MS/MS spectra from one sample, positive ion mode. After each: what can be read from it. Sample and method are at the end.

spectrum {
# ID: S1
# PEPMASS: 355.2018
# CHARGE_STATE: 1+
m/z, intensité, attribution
108.0809, 0.03, 
122.0965, 0.34, C8H12N+
170.0965, 0.13, C12H12N+
230.1176, 0.22, C14H16NO2+
337.1913, 1.00, C21H25N2O2+
355.2019, 0.71, C21H27N2O3+ (precursor)
}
Ion formula C21H27N2O3+; adduct and structure open. Retention 98 s.

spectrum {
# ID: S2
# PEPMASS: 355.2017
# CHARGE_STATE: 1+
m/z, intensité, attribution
79.0547, 0.04, C6H7+
105.0697, 0.02, 
108.0806, 0.04, C7H10N+
109.0649, 0.03, 
122.0961, 0.10, C8H12N+
123.0441, 0.09, C7H7O2+
139.0751, 0.05, C8H11O2+
144.0805, 0.08, C10H10N+
158.0963, 0.69, C11H12N+
170.0961, 0.05, C12H12N+
173.1070, 0.02, 
182.0963, 0.09, C13H12N+
184.1124, 0.02, 
196.0985, 0.03, 
197.1069, 0.03, C13H13N2+
199.1229, 0.07, C13H15N2+
202.0858, 0.03, C12H12NO2+
230.1168, 0.04, C14H16NO2+
234.1275, 0.04, C17H16N+
246.1277, 0.04, C18H16N+
248.1430, 0.03, C18H18N+
251.1183, 0.02, 
277.1694, 0.09, C19H21N2+
280.1336, 0.03, C18H18NO2+
305.1644, 0.04, C20H21N2O+
323.1752, 0.05, C20H23N2O2+
337.1905, 0.34, C21H25N2O2+
355.2012, 1.00, C21H27N2O3+ (precursor)
}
Ion formula C21H27N2O3+; adduct and structure open. Retention 123 s.

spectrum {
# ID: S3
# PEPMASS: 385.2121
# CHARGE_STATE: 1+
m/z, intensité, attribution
79.0548, 0.03, C6H7+
107.0491, 0.02, C7H7O+
139.0754, 0.04, C8H11O2+
158.0965, 0.21, C11H12N+
367.2015, 0.37, C22H27N2O3+
385.2120, 1.00, C22H29N2O4+ (precursor)
}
Ion formula C22H29N2O4+; adduct and structure open. Retention 125 s.

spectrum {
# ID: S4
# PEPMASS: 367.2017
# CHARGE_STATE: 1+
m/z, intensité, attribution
79.0546, 0.10, C6H7+
107.0490, 0.04, C7H7O+
122.0961, 0.02, C8H12N+
139.0751, 0.07, C8H11O2+
144.0806, 0.02, 
158.0963, 0.43, C11H12N+
170.0965, 0.02, C12H12N+
187.1227, 0.02, C12H15N2+
236.1069, 0.01, 
367.2015, 1.00, C22H27N2O3+ (precursor)
}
Likely formula C22H26N2O3 ([M+H]+, ion C22H27N2O3+). Retention 135 s.

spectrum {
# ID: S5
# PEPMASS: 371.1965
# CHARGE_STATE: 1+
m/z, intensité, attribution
111.0441, 0.04, C6H7O2+
125.0597, 0.07, C7H9O2+
127.0388, 0.36, C6H7O3+
144.0807, 0.03, 
158.0963, 1.00, C11H12N+
182.0962, 0.04, 
183.0918, 0.08, C12H11N2+
184.1119, 0.05, C13H14N+
232.9278, 0.04, 
327.1703, 0.08, C19H23N2O3+
353.1856, 0.06, C21H25N2O3+
371.1962, 0.77, C21H27N2O4+ (precursor)
}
Likely formula C21H26N2O4 ([M+H]+, ion C21H27N2O4+). Retention 136 s.

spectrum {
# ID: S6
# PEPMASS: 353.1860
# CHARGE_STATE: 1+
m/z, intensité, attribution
106.0653, 0.18, C7H8N+
107.0731, 0.12, C7H9N+•
108.0809, 0.22, C7H10N+
120.0808, 0.04, C8H10N+
125.0597, 0.16, C7H9O2+
136.0758, 0.08, C8H10NO+
144.0807, 0.04, C10H10N+
158.0965, 0.16, C11H12N+
170.0963, 0.04, C12H12N+
179.0939, 0.02, C10H13NO2+•
186.0910, 0.06, C12H12NO+
188.1064, 0.04, C12H14NO+
202.0862, 0.02, C12H12NO2+
216.1019, 0.10, C13H14NO2+
229.1095, 0.02, C14H15NO2+•
233.1190, 0.02, 
246.1087, 0.05, 
248.1431, 0.04, C18H18N+
249.1385, 0.03, C17H17N2+
251.1300, 0.02, C17H17NO+•
263.1550, 0.08, C18H19N2+
275.1558, 0.04, C19H19N2+
280.1334, 0.02, C18H18NO2+
292.1331, 0.02, C19H18NO2+
293.1641, 0.10, C19H21N2O+
323.1755, 0.11, C20H23N2O2+
335.1748, 0.08, C21H23N2O2+
353.1860, 1.00, C21H25N2O3+ (precursor)
}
Likely formula C21H24N2O3 ([M+H]+, ion C21H25N2O3+). Retention 137 s.

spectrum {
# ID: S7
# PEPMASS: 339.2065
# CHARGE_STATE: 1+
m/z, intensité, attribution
79.0546, 0.09, C6H7+
84.0811, 0.01, C5H10N+
107.0491, 0.04, C7H7O+
110.0961, 0.01, C7H12N+
111.0802, 0.01, C7H11O+
119.0854, 0.01, C9H11+
139.0752, 0.11, C8H11O2+
144.0803, 0.02, C10H10N+
158.0963, 0.07, C11H12N+
181.0882, 0.01, 
182.0964, 0.01, C13H12N+
184.1121, 0.01, C13H14N+
195.1043, 0.02, C14H13N+•
196.1119, 0.10, C14H14N+
208.1125, 0.01, C15H14N+
210.1281, 0.01, C15H16N+
222.0909, 0.04, C15H12NO+
224.1069, 0.02, C15H14NO+
233.1193, 0.01, C17H15N+•
248.1434, 0.03, C18H18N+
250.1600, 0.01, C18H20N+
254.1176, 0.02, C16H16NO2+
276.1371, 0.01, C19H18NO+
279.1864, 0.01, C19H23N2+
307.1803, 0.03, C20H23N2O+
308.1642, 0.02, C20H22NO2+
310.1809, 0.02, C20H24NO2+
339.2065, 1.00, C21H27N2O2+ (precursor)
}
Likely formula C21H26N2O2 ([M+H]+, ion C21H27N2O2+). Retention 140 s.
Structure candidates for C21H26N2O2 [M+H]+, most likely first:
- Talcarpine, CC1OCC2C(CC3c4c(c5ccccc5n4C)CC2N3C)C1C=O (0.05)
- CC=C1CN(C)C2Cc3c([nH]c4ccccc34)CCC1C2C(=O)OC (in silico) (0.05)
- something else (0.90)

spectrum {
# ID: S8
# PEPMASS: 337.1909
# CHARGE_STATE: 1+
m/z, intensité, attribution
93.0699, 0.02, C7H9+
108.0808, 0.01, 
122.0963, 0.40, C8H12N+
134.0960, 0.03, C9H12N+
158.0963, 0.06, C11H12N+
166.0861, 0.01, 
170.0963, 0.18, C12H12N+
172.0991, 0.02, 
192.1012, 0.01, 
198.0917, 0.02, C13H12NO+
202.0859, 0.04, C12H12NO2+
230.1174, 0.21, C14H16NO2+
277.1697, 0.04, C19H21N2+
278.1763, 0.03, 
294.1489, 0.02, 
335.1739, 0.01, 
337.1907, 1.00, C21H25N2O2+ (precursor)
}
Best ion formula, uncertain: C21H25N2O2+. Retention 140 s.

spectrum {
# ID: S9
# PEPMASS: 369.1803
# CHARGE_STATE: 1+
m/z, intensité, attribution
79.0546, 0.12, C6H7+
107.0492, 0.05, C7H7O+
107.0849, 0.03, C8H11+
108.0808, 0.05, C7H10N+
139.0753, 0.07, C8H11O2+
158.0962, 0.35, C11H12N+
242.1451, 0.03, 
341.1864, 0.14, C20H25N2O3+
351.1681, 0.04, C21H23N2O3+
369.1802, 1.00, C21H25N2O4+ (precursor)
}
Likely formula C21H24N2O4 ([M+H]+, ion C21H25N2O4+). Retention 141 s.
Structure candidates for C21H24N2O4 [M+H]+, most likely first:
- COc1cccc2c1N(C=O)C1CCC34CCCN5CCC21C53OC(=O)C4 (0.28)
- something else (0.72)

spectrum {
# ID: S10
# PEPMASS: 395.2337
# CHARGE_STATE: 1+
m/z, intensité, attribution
79.0549, 0.22, C6H7+
86.0606, 0.02, C4H8NO+
100.0761, 0.02, C5H10NO+
107.0492, 0.09, C7H7O+
119.0858, 0.03, C9H11+
139.0755, 0.28, C8H11O2+
140.1074, 0.02, C8H14NO+
144.0809, 0.04, C10H10N+
158.0963, 0.03, C11H12N+
170.0968, 0.02, C12H12N+
182.0967, 0.02, C13H12N+
195.1045, 0.05, C14H13N+•
196.1125, 0.10, C14H14N+
208.1126, 0.02, C15H14N+
210.1279, 0.05, C15H16N+
222.0919, 0.09, C15H12NO+
222.1278, 0.02, C16H16N+
224.1067, 0.03, C15H14NO+
233.1208, 0.02, 
248.1436, 0.06, C18H18N+
250.1594, 0.05, C18H20N+
254.1167, 0.06, C16H16NO2+
276.1388, 0.03, C19H18NO+
278.1538, 0.02, C19H20NO+
308.1652, 0.11, C20H22NO2+
310.1794, 0.07, C20H24NO2+
363.2107, 0.02, 
395.2335, 1.00, C24H31N2O3+ (precursor)
}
Ion formula C24H31N2O3+; adduct and structure open. Retention 154 s.

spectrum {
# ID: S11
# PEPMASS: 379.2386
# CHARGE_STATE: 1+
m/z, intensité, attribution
79.0549, 0.04, C6H7+
92.0104, 0.02, 
107.0492, 0.02, 
139.0756, 0.05, C8H11O2+
157.0886, 0.03, 
158.0965, 0.13, C11H12N+
183.0917, 0.02, 
194.1183, 0.04, C11H16NO2+
263.1544, 0.03, C18H19N2+
265.1700, 0.02, C18H21N2+
305.1639, 0.02, C20H21N2O+
310.1819, 0.02, 
337.1910, 0.49, C21H25N2O2+
379.2381, 1.00, C24H31N2O2+ (precursor)
}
Ion formula C24H31N2O2+; adduct and structure open. Retention 156 s.

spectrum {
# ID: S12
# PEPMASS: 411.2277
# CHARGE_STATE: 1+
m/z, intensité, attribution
56.8940, 0.02, 
79.0546, 0.19, C6H7+
84.0835, 0.02, 
107.0494, 0.05, C7H7O+
132.0797, 0.03, C9H10N+
139.0752, 0.22, C8H11O2+
156.1015, 0.04, C8H14NO2+
183.0908, 0.03, C12H11N2+
195.1038, 0.03, C14H13N+•
196.1120, 0.09, C14H14N+
210.1277, 0.06, C15H16N+
222.0906, 0.08, C15H12NO+
248.1424, 0.07, C18H18N+
250.1583, 0.06, C18H20N+
250.2459, 0.03, 
254.1157, 0.06, 
276.1390, 0.06, C19H18NO+
308.1645, 0.09, C20H22NO2+
310.1792, 0.04, C20H24NO2+
411.2270, 1.00, C24H31N2O4+ (precursor)
}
Ion formula C24H31N2O4+; adduct and structure open. Retention 159 s.

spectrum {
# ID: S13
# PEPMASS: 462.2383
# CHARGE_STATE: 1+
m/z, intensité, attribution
105.0701, 0.01, C8H9+
126.0549, 0.02, C6H8NO2+
131.0490, 0.19, C9H7O+
144.0808, 0.05, C10H10N+
158.0963, 0.15, C11H12N+
183.0917, 0.01, C12H11N2+
195.1036, 0.01, 
198.1152, 0.01, 
216.1012, 0.01, C13H14NO2+
222.0909, 0.03, C15H12NO+
230.0811, 0.12, C13H12NO3+
232.1129, 0.01, C17H14N+
234.1277, 0.02, C17H16N+
246.1267, 0.01, C18H16N+
254.1171, 0.02, C16H16NO2+
262.1071, 0.07, C14H16NO4+
272.1440, 0.01, C20H18N+
305.1629, 0.01, C20H21N2O+
333.1591, 0.03, C21H21N2O2+
359.1742, 0.02, C23H23N2O2+
371.1749, 0.02, C24H23N2O2+
373.1897, 0.02, C24H25N2O2+
399.1706, 0.02, C25H23N2O3+
401.1837, 0.01, C25H25N2O3+
430.2121, 0.02, C26H28N3O3+
431.2011, 0.04, 
433.2107, 0.04, C26H29N2O4+
462.2380, 1.00, C27H32N3O4+ (precursor)
}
Likely formula C27H31N3O4 ([M+H]+, ion C27H32N3O4+). Retention 162 s.

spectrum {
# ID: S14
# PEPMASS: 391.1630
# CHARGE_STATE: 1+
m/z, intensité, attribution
64.9771, 0.02, 
79.8710, 0.03, 
103.9598, 0.03, 
149.0228, 0.29, C8H5O3+
161.8482, 0.03, 
176.8468, 0.03, 
191.0315, 0.04, C8H8NaO4+
234.0732, 0.32, C10H13NNaO4+
391.1622, 1.00, C21H24N2NaO4+ (precursor)
}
Ion formula C21H24N2NaO4+; adduct and structure open. Retention 179 s.

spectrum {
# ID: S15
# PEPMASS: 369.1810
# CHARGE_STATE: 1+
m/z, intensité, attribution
104.8534, 0.04, 
158.0966, 0.38, C11H12N+
185.1070, 0.05, C12H13N2+
231.0800, 0.04, 
321.1623, 0.05, 
323.1745, 0.13, C20H23N2O2+
334.4024, 0.04, 
348.6742, 0.04, 
351.1698, 1.00, C21H23N2O3+
369.1792, 0.21, C21H25N2O4+ (precursor)
}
Likely formula C21H24N2O4 ([M+H]+, ion C21H25N2O4+). Retention 179 s.

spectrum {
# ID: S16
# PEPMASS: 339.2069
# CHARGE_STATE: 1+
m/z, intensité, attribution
79.0547, 0.10, C6H7+
81.0703, 0.01, C6H9+
84.0810, 0.01, C5H10N+
107.0492, 0.04, C7H7O+
108.0809, 0.01, C7H10N+
110.0966, 0.01, C7H12N+
139.0753, 0.11, C8H11O2+
144.0805, 0.02, C10H10N+
158.0963, 0.08, C11H12N+
172.1121, 0.01, C12H14N+
181.0882, 0.01, 
195.1042, 0.03, C14H13N+•
196.1119, 0.11, C14H14N+
208.1122, 0.02, C15H14N+
210.1275, 0.02, C15H16N+
213.1391, 0.01, C14H17N2+
222.0910, 0.04, C15H12NO+
224.1073, 0.03, C15H14NO+
233.1202, 0.01, 
248.1437, 0.04, C18H18N+
250.1588, 0.01, C18H20N+
254.1167, 0.01, C16H16NO2+
276.1381, 0.01, C19H18NO+
279.1854, 0.01, C19H23N2+
307.1794, 0.03, C20H23N2O+
308.1634, 0.02, C20H22NO2+
310.1806, 0.01, C20H24NO2+
339.2066, 1.00, C21H27N2O2+ (precursor)
}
Likely formula C21H26N2O2 ([M+H]+, ion C21H27N2O2+). Retention 179 s.
Structure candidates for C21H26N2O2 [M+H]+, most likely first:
- Talcarpine, CC1OCC2C(CC3c4c(c5ccccc5n4C)CC2N3C)C1C=O (0.05)
- CC=C1CN(C)C2Cc3c([nH]c4ccccc34)CCC1C2C(=O)OC (in silico) (0.05)
- something else (0.90)

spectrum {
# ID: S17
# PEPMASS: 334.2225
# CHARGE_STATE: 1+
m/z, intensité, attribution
53.0720, 0.05, 
55.0548, 0.14, C4H7+
69.0704, 0.21, C5H9+
79.0545, 0.05, C6H7+
81.0701, 0.09, C6H9+
83.0493, 0.19, C5H7O+
83.0858, 0.11, C6H11+
92.0115, 0.05, 
93.0701, 0.06, C7H9+
97.0650, 0.11, C6H9O+
101.0597, 0.89, C5H9O2+
107.0855, 0.11, C8H11+
111.0438, 1.00, C6H7O2+
129.0545, 0.68, C6H9O3+
135.1164, 0.40, C10H15+
147.0648, 0.27, C6H11O4+
153.1271, 0.56, C10H17O+
171.1376, 0.42, C10H19O2+
214.9609, 0.06, 
281.1735, 0.21, C16H25O4+
299.1848, 0.80, C16H27O5+
317.1950, 0.15, C16H29O6+
}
Likely formula C16H28O6 ([M+NH4]+, ion C16H32NO6+). Retention 188 s.
Structure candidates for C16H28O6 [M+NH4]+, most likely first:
- O=C(O)CCCCCCCCCOC(=O)CCCCC(=O)O (in silico) (0.17)
- something else (0.83)

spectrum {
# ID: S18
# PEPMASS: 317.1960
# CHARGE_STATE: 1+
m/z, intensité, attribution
55.0549, 0.12, C4H7+
57.0342, 0.05, C3H5O+
69.0706, 0.22, C5H9+
81.0703, 0.10, C6H9+
83.0493, 0.24, C5H7O+
83.0859, 0.04, C6H11+
84.9600, 0.05, 
90.9773, 0.04, 
92.0108, 0.04, 
93.0702, 0.07, C7H9+
95.0855, 0.09, C7H11+
97.0649, 0.13, C6H9O+
101.0599, 0.70, C5H9O2+
107.0856, 0.12, C8H11+
110.9687, 0.04, 
111.0440, 1.00, C6H7O2+
129.0544, 0.66, C6H9O3+
135.1166, 0.33, C10H15+
147.0648, 0.25, C6H11O4+
153.1276, 0.46, C10H17O+
171.1376, 0.43, C10H19O2+
261.0466, 0.05, 
281.1747, 0.19, C16H25O4+
299.1841, 0.26, C16H27O5+
}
Ion formula C16H29O6+; adduct and structure open. Retention 190 s.

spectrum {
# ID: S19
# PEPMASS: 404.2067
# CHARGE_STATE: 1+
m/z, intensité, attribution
69.0341, 0.15, C4H5O+
83.0495, 0.04, C5H7O+
85.0287, 0.04, C4H5O2+
93.0701, 0.13, C7H9+
105.0699, 1.00, C8H9+
111.0439, 0.04, 
121.0647, 0.48, C8H9O+
129.0543, 0.06, C6H9O3+
147.0652, 0.06, C6H11O4+
267.1225, 0.06, C14H19O5+
387.1796, 0.14, C22H27O6+
}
Likely formula C22H26O6 ([M+NH4]+, ion C22H30NO6+). Retention 202 s.
Structure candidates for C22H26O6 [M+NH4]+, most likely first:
- Cc1ccc(C2OC3COC(c4ccc(C)cc4)OC3C(C(O)CO)O2)cc1 (0.47)
- Cc1ccc(C2OCC(C(O)C(O)C3COC(c4ccc(C)cc4)O3)O2)cc1 (0.09)
- Cc1ccccc1C1OC2COC(c3ccccc3C)OC2C(C(O)CO)O1 (0.04)
- Cc1ccc(C2OCC(C3OC(c4ccc(C)cc4)OC3C(O)CO)O2)cc1 (0.03)
- something else (0.37)

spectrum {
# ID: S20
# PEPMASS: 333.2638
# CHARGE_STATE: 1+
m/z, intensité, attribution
55.0550, 0.09, C4H7+
57.0706, 0.32, C4H9+
67.0548, 0.39, C5H7+
69.0704, 0.22, C5H9+
79.0545, 0.10, C6H7+
81.0704, 0.51, C6H9+
83.0858, 0.16, C6H11+
85.0653, 0.11, C5H9O+
85.1016, 0.19, C6H13+
93.0701, 0.16, C7H9+
95.0858, 0.46, C7H11+
97.0651, 0.09, C6H9O+
97.1013, 0.10, C7H13+
107.0855, 0.10, C8H11+
109.1012, 0.25, C8H13+
113.0964, 0.14, C7H13O+
121.1010, 0.17, C9H13+
123.1168, 0.18, C9H15+
127.1116, 0.17, C8H15O+
133.1012, 0.13, C10H13+
135.1167, 0.15, C10H15+
183.1379, 0.07, C11H19O2+
187.1325, 0.12, C10H19O3+
203.1275, 0.07, C10H19O4+
214.9168, 0.08, 
279.2319, 1.00, C18H31O2+
284.0292, 0.06, 
297.2415, 0.18, C18H33O3+
}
Likely formula C18H36O5 ([M+H]+, ion C18H37O5+). Class: Fatty Acyls. Retention 203 s.
Structure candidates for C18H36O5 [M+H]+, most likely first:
- CCCCCC(O)C(O)CC(O)CCCCCCCCC(=O)O (in silico) (0.05)
- 9,10,13-trihydroxystearic acid, CCCCCC(O)CCC(O)C(O)CCCCCCCC(=O)O (0.04)
- 9,12,13-trihydroxyoctadecanoic acid, CCCCCC(O)C(O)CCC(O)CCCCCCCC(=O)O (in silico) (0.03)
- something else (0.88)

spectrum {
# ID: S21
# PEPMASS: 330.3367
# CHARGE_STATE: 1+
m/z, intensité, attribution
57.0707, 0.06, C4H9+
70.0656, 0.11, 
88.0760, 0.16, 
98.9841, 0.13, 
106.0859, 0.13, 
149.0788, 0.05, 
200.0114, 0.05, 
312.3271, 0.07, C20H42NO+
330.3357, 1.00, C20H44NO2+ (precursor)
}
Ion formula C20H44NO2+; adduct and structure open. Retention 270 s.

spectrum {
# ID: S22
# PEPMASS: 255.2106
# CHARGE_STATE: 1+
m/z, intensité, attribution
52.0206, 0.05, 
61.0189, 0.07, 
84.9604, 0.07, 
131.0858, 0.20, C10H11+
143.0861, 0.08, C11H11+
173.1321, 1.00, C13H17+
185.1324, 0.24, C14H17+
}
Ion formula C19H27+; adduct and structure open. Retention 306 s.

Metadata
Acquired on: LTQ Orbitrap
Preparation in this study: Pure compounds analysed by LC-MS/MS on an LTQ Orbitrap in positive ion mode.
Run type: standard
Material: pure plant-isolated natural compound
Method: LTQ Orbitrap, positive mode
Project: MSMS-Chooser-[PF078-Stds-01]
